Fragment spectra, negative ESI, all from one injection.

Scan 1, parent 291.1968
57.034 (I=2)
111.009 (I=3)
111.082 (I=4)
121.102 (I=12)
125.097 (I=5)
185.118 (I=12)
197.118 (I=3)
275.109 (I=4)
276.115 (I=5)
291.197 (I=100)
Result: Composition C18H27O3-; not identified further. Collision energy 27.5.
Annotated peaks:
m/z 57.034 C3H5O-
m/z 111.009 C5H3O3-
m/z 111.082 C7H11O-
m/z 121.102 C9H13-
m/z 125.097 C8H13O-
m/z 185.118 C10H17O3-
m/z 197.118 C11H17O3-
m/z 291.197 precursor

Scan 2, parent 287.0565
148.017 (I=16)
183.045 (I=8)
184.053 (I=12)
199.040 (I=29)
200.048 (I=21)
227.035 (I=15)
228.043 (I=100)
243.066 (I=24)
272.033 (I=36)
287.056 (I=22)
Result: Composition C15H11O6-; not identified further. Collision energy 27.5.
Annotated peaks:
m/z 183.045 C12H7O2-
m/z 184.053 C12H8O2-•
m/z 199.040 C12H7O3-
m/z 200.048 C12H8O3-•
m/z 227.035 C13H7O4-
m/z 228.043 C13H8O4-•
m/z 243.066 C14H11O4-
m/z 272.033 C14H8O6-•
m/z 287.056 precursor

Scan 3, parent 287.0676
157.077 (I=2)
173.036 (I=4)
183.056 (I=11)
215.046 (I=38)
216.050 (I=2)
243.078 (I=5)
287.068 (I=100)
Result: Ion formula probably C14H11N2O5-. Collision energy 27.5.
Annotated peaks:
m/z 157.077 C10H9N2-
m/z 173.036 C9H5N2O2-
m/z 183.056 C11H7N2O-
m/z 215.046 C11H7N2O3-
m/z 243.078 C13H11N2O3-
m/z 287.068 precursor

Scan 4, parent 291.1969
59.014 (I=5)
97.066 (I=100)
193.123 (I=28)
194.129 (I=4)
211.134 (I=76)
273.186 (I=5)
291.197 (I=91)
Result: Composition C18H27O3-; not identified further. Collision energy 27.5.
Annotated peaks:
m/z 59.014 C2H3O2-
m/z 97.066 C6H9O-
m/z 193.123 C12H17O2-
m/z 211.134 C12H19O3-
m/z 273.186 C18H25O2-
m/z 291.197 precursor

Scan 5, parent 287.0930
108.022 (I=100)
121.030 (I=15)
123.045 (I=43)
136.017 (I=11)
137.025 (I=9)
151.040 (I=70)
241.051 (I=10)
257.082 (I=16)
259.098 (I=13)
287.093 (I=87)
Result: Likely formula C16H16O5 ([M-H]-, ion C16H15O5-). Collision energy 27.5.
Annotated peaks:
m/z 108.022 C6H4O2-•
m/z 121.030 C7H5O2-
m/z 123.045 C7H7O2-
m/z 136.017 C7H4O3-•
m/z 137.025 C7H5O3-
m/z 151.040 C8H7O3-
m/z 241.051 C14H9O4-
m/z 257.082 C15H13O4-
m/z 259.098 C15H15O4-
m/z 287.093 precursor
Chance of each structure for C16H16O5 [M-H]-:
COc1ccc(C(O)C(=O)c2ccc(OC)cc2O)cc1 (0.33)
COc1ccc(Cc2cc(C=O)c(O)cc2OC)c(O)c1 (0.27)
3,5-bis(4-methoxyphenyl)-1,2,4-trioxolane, COc1ccc(C2OOC(c3ccc(OC)cc3)O2)cc1 (0.03)
other (0.37)

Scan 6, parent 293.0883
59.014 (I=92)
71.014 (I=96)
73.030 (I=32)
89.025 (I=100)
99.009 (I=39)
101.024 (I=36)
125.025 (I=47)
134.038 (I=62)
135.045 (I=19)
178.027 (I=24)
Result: Composition C11H17O9-; not identified further. Class: Organooxygen compounds. Collision energy 27.5.
Annotated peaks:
m/z 59.014 C2H3O2-
m/z 71.014 C3H3O2-
m/z 73.030 C3H5O2-
m/z 89.025 C3H5O3-
m/z 99.009 C4H3O3-
m/z 101.024 C4H5O3-
m/z 125.025 C6H5O3-
m/z 134.038 C8H6O2-•
m/z 135.045 C8H7O2-
m/z 178.027 C9H6O4-•

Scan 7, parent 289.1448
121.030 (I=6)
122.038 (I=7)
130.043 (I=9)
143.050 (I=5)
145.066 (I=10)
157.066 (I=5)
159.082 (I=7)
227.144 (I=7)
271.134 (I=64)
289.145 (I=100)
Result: Likely formula C17H22O4 ([M-H]-, ion C17H21O4-). Class: Prenol lipids. Collision energy 27.5.
Annotated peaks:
m/z 121.030 C7H5O2-
m/z 122.038 C7H6O2-•
m/z 130.043 C9H6O-•
m/z 143.050 C10H7O-
m/z 145.066 C10H9O-
m/z 157.066 C11H9O-
m/z 159.082 C11H11O-
m/z 227.144 C16H19O-
m/z 271.134 C17H19O3-
m/z 289.145 precursor

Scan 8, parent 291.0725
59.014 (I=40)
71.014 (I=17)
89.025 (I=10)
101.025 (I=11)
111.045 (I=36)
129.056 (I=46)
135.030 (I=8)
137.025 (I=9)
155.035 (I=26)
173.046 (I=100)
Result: Ion formula probably C11H15O9-. Collision energy 27.5.
Annotated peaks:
m/z 59.014 C2H3O2-
m/z 71.014 C3H3O2-
m/z 89.025 C3H5O3-
m/z 101.025 C4H5O3-
m/z 111.045 C6H7O2-
m/z 129.056 C6H9O3-
m/z 135.030 C4H7O5-
m/z 137.025 C7H5O3-
m/z 155.035 C7H7O4-
m/z 173.046 C7H9O5-

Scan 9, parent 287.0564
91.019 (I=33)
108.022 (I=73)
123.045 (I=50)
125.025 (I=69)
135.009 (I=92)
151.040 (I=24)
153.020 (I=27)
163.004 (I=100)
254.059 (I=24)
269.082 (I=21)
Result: Composition C15H11O6-; not identified further. Collision energy 27.5.
Annotated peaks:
m/z 108.022 C6H4O2-•
m/z 123.045 C7H7O2-
m/z 125.025 C6H5O3-
m/z 151.040 C8H7O3-
m/z 153.020 C7H5O4-

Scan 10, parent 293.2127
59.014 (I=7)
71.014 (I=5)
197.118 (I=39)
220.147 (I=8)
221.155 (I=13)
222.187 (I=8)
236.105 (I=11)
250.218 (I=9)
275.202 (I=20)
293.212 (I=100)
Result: Composition C18H29O3-; not identified further. Class: Fatty Acyls. Collision energy 27.5.
Annotated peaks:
m/z 59.014 C2H3O2-
m/z 71.014 C3H3O2-
m/z 197.118 C11H17O3-
m/z 220.147 C14H20O2-•
m/z 221.155 C14H21O2-
m/z 275.202 C18H27O2-
m/z 293.212 precursor

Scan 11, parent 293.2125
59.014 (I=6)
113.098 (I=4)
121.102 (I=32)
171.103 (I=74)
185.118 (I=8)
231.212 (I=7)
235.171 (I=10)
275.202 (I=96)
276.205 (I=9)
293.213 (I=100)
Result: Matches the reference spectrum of FA 18:3;O: C18H30O3, ion [M-H]-. The places of the oxygens and of any double bond are not determined. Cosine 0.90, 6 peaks. Collision energy 27.5.
Annotated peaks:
m/z 59.014 C2H3O2-
m/z 121.102 C9H13-
m/z 171.103 C9H15O3-
m/z 185.118 C10H17O3-
m/z 231.212 C17H27-
m/z 275.202 C18H27O2-
m/z 293.213 precursor

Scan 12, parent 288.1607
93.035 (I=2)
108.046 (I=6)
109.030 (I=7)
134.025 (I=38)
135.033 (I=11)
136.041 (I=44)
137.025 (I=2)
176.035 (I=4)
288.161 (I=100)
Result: Likely formula C17H23NO3 ([M-H]-, ion C17H22NO3-). Collision energy 27.5.
Annotated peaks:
m/z 93.035 C6H5O-
m/z 108.046 C6H6NO-
m/z 109.030 C6H5O2-
m/z 134.025 C7H4NO2-
m/z 135.033 C7H5NO2-•
m/z 136.041 C7H6NO2-
m/z 137.025 C7H5O3-
m/z 176.035 C9H6NO3-
m/z 288.161 precursor

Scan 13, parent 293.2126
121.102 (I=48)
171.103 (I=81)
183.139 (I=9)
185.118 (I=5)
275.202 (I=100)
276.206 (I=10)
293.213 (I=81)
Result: C18H30O3, seen as [M-H]-: FA 18:3;O. Only the carbons, unsaturation and extra oxygens of the chain are known. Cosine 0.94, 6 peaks. Collision energy 27.5.
Annotated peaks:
m/z 121.102 C9H13-
m/z 171.103 C9H15O3-
m/z 185.118 C10H17O3-
m/z 275.202 C18H27O2-
m/z 293.213 precursor

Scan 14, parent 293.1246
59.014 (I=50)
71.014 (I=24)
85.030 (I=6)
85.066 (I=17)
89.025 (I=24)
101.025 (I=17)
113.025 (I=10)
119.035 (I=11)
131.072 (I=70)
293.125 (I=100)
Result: Likely formula C12H22O8 ([M-H]-, ion C12H21O8-). Collision energy 27.5.
Annotated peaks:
m/z 59.014 C2H3O2-
m/z 71.014 C3H3O2-
m/z 85.030 C4H5O2-
m/z 85.066 C5H9O-
m/z 89.025 C3H5O3-
m/z 101.025 C4H5O3-
m/z 113.025 C5H5O3-
m/z 119.035 C4H7O4-
m/z 131.072 C6H11O3-
m/z 293.125 precursor

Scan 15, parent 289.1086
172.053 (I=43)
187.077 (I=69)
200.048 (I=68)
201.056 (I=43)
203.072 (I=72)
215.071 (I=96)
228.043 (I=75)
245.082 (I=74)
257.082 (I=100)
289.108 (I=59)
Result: Composition C16H17O5-; not identified further. Collision energy 27.5.
Annotated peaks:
m/z 172.053 C11H8O2-•
m/z 187.077 C12H11O2-
m/z 200.048 C12H8O3-•
m/z 201.056 C12H9O3-
m/z 203.072 C12H11O3-
m/z 215.071 C13H11O3-
m/z 228.043 C13H8O4-•
m/z 245.082 C14H13O4-
m/z 257.082 C15H13O4-
m/z 289.108 precursor

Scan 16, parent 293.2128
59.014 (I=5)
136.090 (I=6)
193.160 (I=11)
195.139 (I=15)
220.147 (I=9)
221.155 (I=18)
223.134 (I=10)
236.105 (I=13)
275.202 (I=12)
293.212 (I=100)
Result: Composition C18H29O3-; not identified further. Class: Fatty Acyls. Collision energy 27.5.
Annotated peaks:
m/z 59.014 C2H3O2-
m/z 136.090 C9H12O-•
m/z 193.160 C13H21O-
m/z 195.139 C12H19O2-
m/z 220.147 C14H20O2-•
m/z 221.155 C14H21O2-
m/z 223.134 C13H19O3-
m/z 275.202 C18H27O2-
m/z 293.212 precursor

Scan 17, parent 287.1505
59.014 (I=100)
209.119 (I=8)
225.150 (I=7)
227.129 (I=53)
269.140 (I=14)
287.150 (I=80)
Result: Composition C14H23O6-; not identified further. Collision energy 27.5.
Annotated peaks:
m/z 59.014 C2H3O2-
m/z 209.119 C12H17O3-
m/z 225.150 C13H21O3-
m/z 227.129 C12H19O4-
m/z 269.140 C14H21O5-
m/z 287.150 precursor

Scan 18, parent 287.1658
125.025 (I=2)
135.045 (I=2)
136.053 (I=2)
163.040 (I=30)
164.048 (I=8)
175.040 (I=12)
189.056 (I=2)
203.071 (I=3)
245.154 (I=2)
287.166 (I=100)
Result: Likely formula C18H24O3 ([M-H]-, ion C18H23O3-). Collision energy 27.5.
Annotated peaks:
m/z 125.025 C6H5O3-
m/z 135.045 C8H7O2-
m/z 163.040 C9H7O3-
m/z 164.048 C9H8O3-•
m/z 175.040 C10H7O3-
m/z 189.056 C11H9O3-
m/z 203.071 C12H11O3-
m/z 245.154 C16H21O2-
m/z 287.166 precursor
Chance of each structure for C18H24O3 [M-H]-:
CC(=O)c1cc(CC=C(C)CCC=C(C)C)c(O)cc1O (0.29)
CC(C)=CCCC(C)=CCc1c(O)cc(O)c(C=O)c1C (0.25)
CC(C)=CCCC(C)=CCc1c(O)cc(C)c(C=O)c1O (0.17)
CC(=O)c1ccc(O)c(CC=C(C)CCC=C(C)C)c1O (0.14)
other (0.15)

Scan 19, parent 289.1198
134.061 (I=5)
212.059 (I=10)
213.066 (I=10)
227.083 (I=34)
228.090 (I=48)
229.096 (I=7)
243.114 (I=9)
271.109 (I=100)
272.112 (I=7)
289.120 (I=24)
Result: Composition C15H17N2O4-; not identified further. Collision energy 27.5.
Annotated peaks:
m/z 134.061 C8H8NO-
m/z 213.066 C12H9N2O2-
m/z 227.083 C13H11N2O2-
m/z 243.114 C14H15N2O2-
m/z 271.109 C15H15N2O3-
m/z 289.120 precursor

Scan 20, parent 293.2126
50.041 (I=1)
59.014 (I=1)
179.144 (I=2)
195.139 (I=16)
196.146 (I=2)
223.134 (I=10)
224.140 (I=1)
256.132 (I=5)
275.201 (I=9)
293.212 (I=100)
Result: Lipid FA 18:3;O (C18H30O3, [M-H]-), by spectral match. The places of the oxygens and of any double bond are not determined. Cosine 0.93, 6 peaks. Collision energy 27.5.
Annotated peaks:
m/z 59.014 C2H3O2-
m/z 179.144 C12H19O-
m/z 195.139 C12H19O2-
m/z 223.134 C13H19O3-
m/z 275.201 C18H27O2-
m/z 293.212 precursor

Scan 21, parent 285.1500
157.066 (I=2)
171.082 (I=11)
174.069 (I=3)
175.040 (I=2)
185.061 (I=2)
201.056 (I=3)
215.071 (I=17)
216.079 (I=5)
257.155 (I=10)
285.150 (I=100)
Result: Likely formula C18H22O3 ([M-H]-, ion C18H21O3-). Class: Prenol lipids. Collision energy 27.5.
Annotated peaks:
m/z 157.066 C11H9O-
m/z 171.082 C12H11O-
m/z 174.069 C11H10O2-•
m/z 175.040 C10H7O3-
m/z 185.061 C12H9O2-
m/z 201.056 C12H9O3-
m/z 215.071 C13H11O3-
m/z 216.079 C13H12O3-•
m/z 257.155 C17H21O2-
m/z 285.150 precursor
Chance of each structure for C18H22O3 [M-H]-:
CC(C)=CCCC(C)=CCc1c(O)ccc2c1CC(=O)O2 (0.10)
CC(C)=CCCC(C)=CCc1cc(O)cc2c1OC(=O)C2 (0.09)
CC(C)=CCCC1=Cc2c(cc(C)c(C=O)c2O)OC1C (0.08)
other (0.73)

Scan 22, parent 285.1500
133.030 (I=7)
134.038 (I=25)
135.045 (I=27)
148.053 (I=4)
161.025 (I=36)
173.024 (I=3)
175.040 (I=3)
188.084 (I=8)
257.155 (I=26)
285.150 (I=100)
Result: Likely formula C18H22O3 ([M-H]-, ion C18H21O3-). Collision energy 27.5.
Annotated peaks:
m/z 133.030 C8H5O2-
m/z 134.038 C8H6O2-•
m/z 135.045 C8H7O2-
m/z 148.053 C9H8O2-•
m/z 161.025 C9H5O3-
m/z 175.040 C10H7O3-
m/z 188.084 C12H12O2-•
m/z 257.155 C17H21O2-
m/z 285.150 precursor
Chance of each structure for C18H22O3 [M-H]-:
CC(C)=CCCC(C)=CCc1c(O)ccc2c1CC(=O)O2 (0.28)
CC(C)=CCCC(C)=CCc1cc(O)cc2c1OC(=O)C2 (0.18)
CC(C)=CCCC1=Cc2c(cc(C)c(C=O)c2O)OC1C (0.05)
other (0.49)

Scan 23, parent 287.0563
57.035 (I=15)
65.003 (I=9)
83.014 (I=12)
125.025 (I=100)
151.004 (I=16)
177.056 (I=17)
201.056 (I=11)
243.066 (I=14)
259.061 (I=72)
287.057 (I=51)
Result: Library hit: Dihydrokaempferol; C15H12O6; [M-H]-; O=C1c2c(O)cc(O)cc2OC(c2ccc(O)cc2)C1O. The isomer Maesopsin (O=C1c2c(O)cc(O)cc2OC1(O)Cc1ccc(O)cc1) fits about as well. Collision energy 27.5.
Annotated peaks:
m/z 57.035 C3H5O-
m/z 65.003 C4HO-
m/z 83.014 C4H3O2-
m/z 125.025 C6H5O3-
m/z 201.056 C12H9O3-
m/z 243.066 C14H11O4-
m/z 259.061 C14H11O5-
m/z 287.057 precursor

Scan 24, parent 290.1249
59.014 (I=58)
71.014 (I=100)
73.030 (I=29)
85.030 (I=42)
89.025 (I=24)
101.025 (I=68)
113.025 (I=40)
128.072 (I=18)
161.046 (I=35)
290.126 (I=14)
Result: Likely formula C12H21NO7 ([M-H]-, ion C12H20NO7-). Collision energy 27.5.
Annotated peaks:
m/z 59.014 C2H3O2-
m/z 71.014 C3H3O2-
m/z 73.030 C3H5O2-
m/z 85.030 C4H5O2-
m/z 89.025 C3H5O3-
m/z 101.025 C4H5O3-
m/z 113.025 C5H5O3-
m/z 128.072 C6H10NO2-
m/z 161.046 C6H9O5-
m/z 290.126 precursor

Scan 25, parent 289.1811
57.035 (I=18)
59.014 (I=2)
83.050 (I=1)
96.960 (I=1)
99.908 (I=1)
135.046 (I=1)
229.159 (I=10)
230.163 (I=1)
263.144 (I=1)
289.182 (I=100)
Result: Composition C18H25O3-; not identified further. Collision energy 27.5.
Annotated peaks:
m/z 57.035 C3H5O-
m/z 59.014 C2H3O2-
m/z 83.050 C5H7O-
m/z 135.046 C8H7O2-
m/z 229.159 C16H21O-
m/z 289.182 precursor

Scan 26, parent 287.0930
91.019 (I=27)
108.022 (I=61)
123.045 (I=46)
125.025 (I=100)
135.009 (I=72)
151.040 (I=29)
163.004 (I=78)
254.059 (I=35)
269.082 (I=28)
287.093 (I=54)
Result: Likely formula C16H16O5 ([M-H]-, ion C16H15O5-). Collision energy 27.5.
Annotated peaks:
m/z 108.022 C6H4O2-•
m/z 123.045 C7H7O2-
m/z 125.025 C6H5O3-
m/z 151.040 C8H7O3-
m/z 254.059 C15H10O4-•
m/z 269.082 C16H13O4-
m/z 287.093 precursor

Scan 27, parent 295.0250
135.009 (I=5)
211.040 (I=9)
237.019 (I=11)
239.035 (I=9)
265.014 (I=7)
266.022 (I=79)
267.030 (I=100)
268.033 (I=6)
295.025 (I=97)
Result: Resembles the [M-H]- spectrum of Pseudobaptigenin (O=c1c(-c2ccc3c(c2)OCO3)coc2cc(O)ccc12, m/z 281.0455); the precursor differs by +O -H2. That gives C16H8O6 ([M-H]-). Most simply CH2 oxidized to a carbonyl, position undetermined. The link is tentative. Collision energy 27.5.
Annotated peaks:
m/z 211.040 C13H7O3-
m/z 295.025 precursor

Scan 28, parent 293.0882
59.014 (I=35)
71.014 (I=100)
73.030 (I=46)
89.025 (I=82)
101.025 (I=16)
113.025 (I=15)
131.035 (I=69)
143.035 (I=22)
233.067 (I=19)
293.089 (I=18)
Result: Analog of Difructose anhydride III (OCC1OC2(COC3(CO)OC(CO)C(O)C3O2)C(O)C1O); mass difference -30.0106, -CH2O. So [M-H]- of C11H18O9. Treat the relationship as a lead only. Collision energy 27.5.
Annotated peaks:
m/z 59.014 C2H3O2-
m/z 71.014 C3H3O2-
m/z 89.025 C3H5O3-
m/z 101.025 C4H5O3-
m/z 113.025 C5H5O3-
m/z 131.035 C5H7O4-
m/z 143.035 C6H7O4-
m/z 233.067 C9H13O7-
m/z 293.089 precursor

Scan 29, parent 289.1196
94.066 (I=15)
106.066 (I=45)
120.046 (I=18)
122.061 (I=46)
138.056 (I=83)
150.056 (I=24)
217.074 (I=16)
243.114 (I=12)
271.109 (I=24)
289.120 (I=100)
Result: Composition C15H17N2O4-; not identified further. Collision energy 27.5.
Annotated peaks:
m/z 94.066 C6H8N-
m/z 106.066 C7H8N-
m/z 120.046 C7H6NO-
m/z 122.061 C7H8NO-
m/z 138.056 C7H8NO2-
m/z 150.056 C8H8NO2-
m/z 217.074 C12H11NO3-•
m/z 243.114 C14H15N2O2-
m/z 271.109 C15H15N2O3-
m/z 289.120 precursor

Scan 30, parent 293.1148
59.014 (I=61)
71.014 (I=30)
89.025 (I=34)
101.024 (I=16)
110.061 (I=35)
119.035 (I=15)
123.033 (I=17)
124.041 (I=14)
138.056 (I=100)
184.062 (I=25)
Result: Likely formula C14H18N2O5 ([M-H]-, ion C14H17N2O5-). Collision energy 27.5.
Annotated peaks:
m/z 59.014 C2H3O2-
m/z 71.014 C3H3O2-
m/z 89.025 C3H5O3-
m/z 101.024 C4H5O3-
m/z 110.061 C6H8NO-
m/z 119.035 C4H7O4-
m/z 123.033 C6H5NO2-•
m/z 124.041 C6H6NO2-
m/z 138.056 C7H8NO2-
m/z 184.062 C8H10NO4-

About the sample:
Organism listed for the study: Amorpha fruticosa
Acquired on: Q Exactive
Dataset: Reference metabolome of Amorpha fruticosa, several tissues, redundant spectra removed
